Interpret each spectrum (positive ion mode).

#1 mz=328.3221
328.3217 [1000] "C20H42NO2+ precursor"
311.2937 [106] "C20H39O2+"
85.1016 [54] "C6H13+"
310.3045 [44]
81.0728 [38]
312.3021 [29]
267.2680 [27] "C18H35O+"
253.1268 [21]
166.1283 [18]
303.8038 [18]
295.2131 [16]
107.9667 [14]
141.1676 [13]
311.2364 [11]
Ion formula C20H42NO2+; adduct and structure open. Retention 7.3 min.

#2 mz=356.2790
356.2790 [1000] "C20H38NO4+ precursor"
85.0291 [255] "C4H5O2+"
325.4009 [71]
147.0543 [69]
297.2075 [66] "C17H29O4+"
175.0346 [61]
110.9740 [56]
187.1506 [54]
335.1175 [54]
132.0677 [53]
288.1991 [51]
161.1408 [48]
184.9776 [48]
139.0121 [46]
Lipid: CAR 13:1 (C20H37NO4, [M+H]+). Retention 4.9 min.

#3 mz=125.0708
83.0592 [1000] "C4H7N2+"
105.0485 [324]
107.0604 [198] "C6H7N2+"
C6H9N2O+; most likely C6H8N2O as [M+H]+. No structure assigned. Retention 9.5 min.
Ranked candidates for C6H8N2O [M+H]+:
- 1-(1,2-dihydropyridazin-4-yl)ethanone, CC(=O)C1=CNNC=C1, p=0.06
- 1-(1,4-dihydropyrazin-2-yl)ethanone, CC(=O)C1=CNC=CN1, p=0.04
- not listed, p=0.90

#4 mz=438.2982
438.2958 [1000] "C21H45NO6P+ precursor"
266.2846 [594] "C18H36N+"
420.2813 [98]
284.3012 [90]
204.0161 [73]
381.1520 [67]
125.0191 [63]
266.8690 [63]
376.0571 [63]
303.0431 [61]
433.2224 [59]
239.1399 [57] "C10H24O4P+"
419.1230 [57]
317.0352 [53]
Ion formula C21H45NO6P+; adduct and structure open. Retention 6.2 min.

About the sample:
Sample origin: Homo sapiens
Instrument: impact
Material: feces
Extract: ethanol-water (9:1)
Method: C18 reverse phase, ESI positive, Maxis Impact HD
Time: day 12
Clinical group: healthy
Project: Malawi Legume Study
